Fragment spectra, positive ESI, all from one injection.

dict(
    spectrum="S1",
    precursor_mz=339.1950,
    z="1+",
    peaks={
    67.0545: (4.3, "C5H7+"),
    69.0701: (6.1, "C5H9+"),
    81.0699: (6.8, "C6H9+"),
    93.0698: (4.6, "C7H9+"),
    95.0854: (6.2, "C7H11+"),
    107.0855: (4.5, "C8H11+"),
    121.0645: (4.6, "C8H9O+"),
    123.0802: (6.8, "C8H11O+"),
    131.0855: (4.8, "C10H11+"),
    143.0853: (7.4, "C11H11+"),
    145.1008: (8.1, "C11H13+"),
    155.0853: (8.9, "C12H11+"),
    157.1010: (6.7, "C12H13+"),
    167.0854: (7.7, "C13H11+"),
    169.1009: (4.4, "C13H13+"),
    179.0853: (5.0, "C14H11+"),
    181.1009: (13.2, "C14H13+"),
    183.1166: (14.3, "C14H15+"),
    193.1010: (6.7, "C15H13+"),
    195.0804: (4.5, "C14H11O+"),
    195.1166: (16.0, "C15H15+"),
    207.1171: (4.3, "C16H15+"),
    209.1321: (15.5, "C16H17+"),
    211.1113: (10.7, "C15H15O+"),
    219.1167: (11.8, "C17H15+"),
    223.1120: (6.0, "C16H15O+"),
    237.1271: (16.2, "C17H17O+"),
    237.1631: (4.3, "C18H21+"),
    246.1405: 4.9,
    251.1428: (6.5, "C18H19O+ (loss of C4H8O2)"),
    251.1791: (20.3, "C19H23+ (loss of C3H4O3)"),
    261.1634: (21.3, "C20H21+ (loss of C2H6O3)"),
    269.1895: (6.6, "C19H25O+ (loss of C3H2O2)"),
    279.1740: (100.0, "C20H23O+ (loss of C2H4O2)"),
    297.1845: (13.8, "C20H25O2+ (loss of C2H2O)"),
    339.1950: (39.8, "C22H27O3+ (precursor)")
}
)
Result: Composition C22H27O3+; not identified further. Observed at 6.1 min.

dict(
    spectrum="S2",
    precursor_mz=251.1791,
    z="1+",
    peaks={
    57.0703: (2.8, "C4H9+"),
    67.0545: (6.8, "C5H7+"),
    69.0701: (4.4, "C5H9+"),
    71.0858: (2.4, "C5H11+"),
    79.0543: (2.3, "C6H7+"),
    81.0699: (13.1, "C6H9+"),
    91.0542: (2.9, "C7H7+"),
    93.0698: (4.2, "C7H9+"),
    95.0854: (12.8, "C7H11+"),
    97.0647: 2.2,
    99.0803: 2.2,
    105.0697: (2.4, "C8H9+"),
    107.0854: (5.4, "C8H11+"),
    109.1010: (6.1, "C8H13+"),
    119.0853: (4.2, "C9H11+"),
    121.1009: (4.1, "C9H13+"),
    123.1168: (2.4, "C9H15+"),
    131.0853: (4.2, "C10H11+"),
    133.1009: (3.9, "C10H13+"),
    135.1168: (2.6, "C10H15+"),
    141.0910: 2.7,
    143.0855: (4.5, "C11H11+"),
    145.1010: (10.6, "C11H13+"),
    155.0854: (3.9, "C12H11+ (loss of C7H12)"),
    157.1010: (3.7, "C12H13+ (loss of C7H10)"),
    167.0854: (4.7, "C13H11+ (loss of C6H12)"),
    169.1011: (4.9, "C13H13+ (loss of C6H10)"),
    181.1009: (19.7, "C14H13+ (loss of C5H10)"),
    183.1165: (5.6, "C14H15+ (loss of C5H8)"),
    195.1165: (27.5, "C15H15+ (loss of C4H8)"),
    208.1246: (3.0, "C16H16+•"),
    209.1322: (25.8, "C16H17+ (loss of C3H6)"),
    222.1405: (3.5, "C17H18+•"),
    223.1479: (7.1, "C17H19+ (loss of C2H4)"),
    236.1558: (4.9, "C18H20+•"),
    251.1790: (100.0, "C19H23+ (precursor)")
}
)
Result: Composition C19H23+; not identified further. Observed at 6.1 min.

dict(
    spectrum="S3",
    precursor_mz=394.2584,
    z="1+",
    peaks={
    69.0701: (12.7, "C5H9+"),
    81.0699: (18.8, "C6H9+"),
    91.0541: (9.8, "C7H7+"),
    93.0698: (10.1, "C7H9+"),
    95.0854: (23.1, "C7H11+"),
    105.0697: (30.2, "C8H9+"),
    107.0854: (12.4, "C8H11+"),
    109.1010: (10.6, "C8H13+"),
    117.0698: (6.8, "C9H9+"),
    119.0854: (16.1, "C9H11+"),
    123.0802: (9.9, "C8H11O+"),
    125.0958: (11.4, "C8H13O+"),
    129.0698: (8.5, "C10H9+"),
    131.0853: (24.5, "C10H11+"),
    133.1010: (17.1, "C10H13+"),
    143.0855: (11.7, "C11H11+"),
    145.1010: (37.1, "C11H13+"),
    147.1167: (50.8, "C11H15+"),
    155.0855: (10.2, "C12H11+"),
    157.1011: (57.0, "C12H13+"),
    159.1167: (15.6, "C12H15+"),
    169.1008: (9.7, "C13H13+"),
    171.1170: (10.5, "C13H15+"),
    173.0957: (7.5, "C12H13O+"),
    173.1319: (9.3, "C13H17+"),
    175.1115: (100.0, "C12H15O+"),
    183.1163: (12.0, "C14H15+"),
    185.1323: (7.8, "C14H17+"),
    197.1321: (26.9, "C15H17+"),
    211.1477: (7.1, "C16H19+"),
    215.1428: (9.0, "C15H19O+"),
    253.1947: (16.4, "C19H25+"),
    271.2053: (11.2, "C19H27O+"),
    281.1887: (9.9, "C20H25O+"),
    299.2001: (27.2, "C20H27O2+ (loss of C2H9NO3)"),
    317.2107: (49.4, "C20H29O3+ (loss of C2H7NO2)")
}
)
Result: Composition C22H36NO5+; not identified further. Observed at 6.1 min.

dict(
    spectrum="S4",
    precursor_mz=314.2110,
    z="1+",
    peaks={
    55.0546: (2.4, "C4H7+"),
    57.0339: (2.5, "C3H5O+"),
    57.0703: (8.7, "C4H9+"),
    67.0545: (2.6, "C5H7+"),
    69.0701: (8.4, "C5H9+"),
    71.0857: (6.6, "C5H11+"),
    81.0699: (6.2, "C6H9+"),
    83.0856: (3.3, "C6H11+"),
    85.1012: (3.8, "C6H13+"),
    91.0541: (2.7, "C7H7+"),
    93.0699: (2.5, "C7H9+"),
    95.0855: (6.1, "C7H11+"),
    105.0698: (4.8, "C8H9+"),
    107.0854: (3.4, "C8H11+"),
    109.1011: (3.0, "C8H13+"),
    117.0573: 3.8,
    117.0697: (3.2, "C9H9+"),
    118.0649: (3.5, "C8H8N+"),
    119.0853: (3.6, "C9H11+"),
    129.0697: (3.6, "C10H9+"),
    130.0650: (4.8, "C9H8N+"),
    131.0853: (5.2, "C10H11+"),
    133.1010: (3.8, "C10H13+"),
    143.0854: (5.0, "C11H11+"),
    144.0804: (3.1, "C10H10N+"),
    145.1010: (21.1, "C11H13+"),
    146.0959: (2.7, "C10H12N+"),
    147.0802: (2.6, "C10H11O+"),
    155.0853: (4.1, "C12H11+"),
    157.1011: (2.7, "C12H13+"),
    172.1118: (49.5, "C12H14N+"),
    173.0960: (8.6, "C12H13O+"),
    174.1272: (2.5, "C12H16N+"),
    190.1223: (7.3, "C12H16NO+"),
    296.1997: (3.8, "C20H26NO+ (loss of H2O)"),
    314.2112: (100.0, "C20H28NO2+ (precursor)")
}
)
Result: Composition C20H28NO2+; not identified further. Observed at 6.1 min.

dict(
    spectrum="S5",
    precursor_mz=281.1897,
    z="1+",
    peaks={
    67.0545: (7.1, "C5H7+"),
    69.0701: (9.2, "C5H9+"),
    71.0857: (4.5, "C5H11+"),
    81.0700: (8.7, "C6H9+"),
    83.0857: (4.2, "C6H11+"),
    93.0698: (7.0, "C7H9+"),
    95.0489: (4.0, "C6H7O+"),
    95.0854: (11.6, "C7H11+"),
    105.0699: (9.4, "C8H9+"),
    107.0855: (8.2, "C8H11+"),
    109.1011: (6.5, "C8H13+"),
    119.0853: (8.9, "C9H11+"),
    121.1012: (5.0, "C9H13+"),
    123.0802: (19.4, "C8H11O+"),
    131.0854: (6.6, "C10H11+"),
    133.0646: (65.3, "C9H9O+"),
    133.1010: (6.3, "C10H13+"),
    143.0855: (7.0, "C11H11+"),
    145.1013: (5.5, "C11H13+"),
    155.0852: (6.3, "C12H11+"),
    157.1011: (25.3, "C12H13+"),
    159.1170: (6.2, "C12H15+"),
    169.1011: (6.5, "C13H13+"),
    171.1165: (5.4, "C13H15+"),
    183.1167: (7.1, "C14H15+ (loss of C6H10O)"),
    195.1166: (6.5, "C15H15+ (loss of C5H10O)"),
    197.1323: (12.3, "C15H17+ (loss of C5H8O)"),
    207.1166: (6.2, "C16H15+ (loss of C4H10O)"),
    211.1117: (5.9, "C15H15O+ (loss of C5H10)"),
    211.1466: 5.0,
    221.1323: (6.7, "C17H17+ (loss of C3H8O)"),
    225.1279: (9.3, "C16H17O+ (loss of C4H8)"),
    239.1435: (4.5, "C17H19O+ (loss of C3H6)"),
    253.1948: (12.0, "C19H25+ (loss of CO)"),
    263.1785: (14.4, "C20H23+ (loss of H2O)"),
    281.1894: (100.0, "C20H25O+ (precursor)")
}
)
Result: Composition C20H25O+; not identified further. Observed at 6.2 min.

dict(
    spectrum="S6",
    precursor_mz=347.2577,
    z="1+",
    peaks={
    69.0701: (27.4, "C5H9+"),
    71.0494: (13.1, "C4H7O+"),
    81.0700: (36.2, "C6H9+"),
    83.0855: (10.9, "C6H11+"),
    93.0699: (16.4, "C7H9+"),
    95.0854: (33.4, "C7H11+"),
    99.0802: (9.3, "C6H11O+"),
    105.0698: (48.7, "C8H9+"),
    107.0854: (29.2, "C8H11+"),
    109.1011: (35.4, "C8H13+"),
    119.0854: (45.2, "C9H11+"),
    121.1012: (25.6, "C9H13+"),
    123.1166: (24.3, "C9H15+"),
    127.1116: (34.5, "C8H15O+"),
    131.0852: (22.7, "C10H11+"),
    133.1011: (30.2, "C10H13+"),
    135.1167: (12.8, "C10H15+"),
    143.0854: (13.8, "C11H11+"),
    145.1010: (80.6, "C11H13+"),
    147.1166: (100.0, "C11H15+"),
    157.1010: (49.8, "C12H13+"),
    159.1167: (90.7, "C12H15+"),
    161.1324: (27.7, "C12H17+"),
    171.1167: (43.4, "C13H15+"),
    173.1324: (31.1, "C13H17+"),
    175.1478: (10.5, "C13H19+"),
    185.1323: (22.8, "C14H17+"),
    187.1478: (42.2, "C14H19+"),
    199.1479: (27.3, "C15H19+"),
    201.1635: (37.2, "C15H21+"),
    213.1634: (49.2, "C16H21+"),
    215.1790: (14.4, "C16H23+"),
    269.2261: (63.8, "C20H29+ (loss of C2H6O3)"),
    287.2358: (12.9, "C20H31O+ (loss of C2H4O2)"),
    329.2470: (18.8, "C22H33O2+ (loss of H2O)"),
    347.2583: (18.7, "C22H35O3+ (precursor)")
}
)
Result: Composition C22H35O3+; not identified further. Observed at 6.2 min.

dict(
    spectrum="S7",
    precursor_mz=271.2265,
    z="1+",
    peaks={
    55.0547: 26.3,
    57.0703: 20.0,
    67.0544: (27.9, "C5H7+"),
    69.0701: (70.6, "C5H9+"),
    79.0544: (13.7, "C6H7+"),
    81.0699: (82.8, "C6H9+"),
    83.0856: (43.4, "C6H11+"),
    91.0542: (20.7, "C7H7+"),
    93.0699: (36.9, "C7H9+"),
    95.0854: (100.0, "C7H11+"),
    97.0648: 16.7,
    97.1011: (38.9, "C7H13+"),
    105.0699: (38.4, "C8H9+"),
    107.0853: (47.4, "C8H11+"),
    109.1011: (73.2, "C8H13+"),
    119.0854: (49.3, "C9H11+"),
    121.1010: (44.3, "C9H13+"),
    123.1163: (35.8, "C9H15+"),
    131.0853: (21.2, "C10H11+"),
    133.1010: (64.7, "C10H13+"),
    135.1167: (38.8, "C10H15+"),
    145.1011: (41.7, "C11H13+"),
    147.1166: (54.9, "C11H15+"),
    149.1321: (29.2, "C11H17+"),
    159.1170: 47.3,
    161.1326: 46.5,
    173.1324: (37.1, "C13H17+ (loss of C3H14O3)"),
    175.1482: (36.7, "C13H19+ (loss of C3H12O3)"),
    185.1320: 13.7,
    187.1482: (31.0, "C14H19+ (loss of C2H12O3)"),
    189.1632: (19.7, "C14H21+ (loss of C2H10O3)"),
    201.1632: 25.1,
    215.1794: 43.1,
    217.1945: (50.0, "C16H25+ (loss of 3 H2O)"),
    235.2055: (23.7, "C16H27O+ (loss of 2 H2O)"),
    253.1943: 28.7
}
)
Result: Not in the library, but it fragments like 13,14-dihydro Prostaglandin F1-alpha (CCCCCC(O)CCC1C(O)CC(O)C1CCCCCCC(=O)O) offset by -88.0524 = -C4H8O2. That gives C16H30O3 ([M+H]+). Treat the relationship as a lead only. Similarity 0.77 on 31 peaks. Observed at 6.3 min.

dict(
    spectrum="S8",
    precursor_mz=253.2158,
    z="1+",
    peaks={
    55.0547: (23.7, "C4H7+"),
    57.0339: (29.4, "C3H5O+"),
    57.0703: (33.6, "C4H9+"),
    67.0545: (46.2, "C5H7+"),
    69.0701: (55.0, "C5H9+"),
    71.0493: (40.8, "C4H7O+"),
    71.0857: (9.2, "C5H11+"),
    79.0544: (15.1, "C6H7+"),
    81.0699: (77.2, "C6H9+"),
    83.0855: (39.2, "C6H11+"),
    85.0649: (29.1, "C5H9O+"),
    91.0539: (14.9, "C7H7+"),
    93.0698: (22.9, "C7H9+"),
    95.0854: (100.0, "C7H11+"),
    97.1011: (33.2, "C7H13+"),
    99.0803: (12.4, "C6H11O+"),
    105.0698: (13.2, "C8H9+"),
    107.0855: (24.0, "C8H11+"),
    109.1010: (64.4, "C8H13+"),
    111.1168: (13.0, "C8H15+"),
    119.0857: (19.2, "C9H11+"),
    121.1009: (24.6, "C9H13+"),
    123.1166: (23.7, "C9H15+"),
    133.1009: (29.4, "C10H13+"),
    135.1167: (26.7, "C10H15+"),
    137.1320: (12.3, "C10H17+"),
    147.1169: 18.1,
    149.1322: (10.8, "C11H17+"),
    151.1114: (9.6, "C10H15O+"),
    161.1320: 19.0,
    183.1167: 11.2,
    197.1319: 14.9,
    211.1478: 11.3,
    217.1950: (21.1, "C16H25+ (loss of 2 H2O)"),
    235.2055: (9.8, "C16H27O+ (loss of H2O)"),
    253.2167: (23.5, "C16H29O2+ (precursor)")
}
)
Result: Composition C16H29O2+; not identified further. Likely class: Fatty Acyls. Observed at 6.4 min.

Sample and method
Source given for the study: environmental samples
MS platform: Q Exactive
Sample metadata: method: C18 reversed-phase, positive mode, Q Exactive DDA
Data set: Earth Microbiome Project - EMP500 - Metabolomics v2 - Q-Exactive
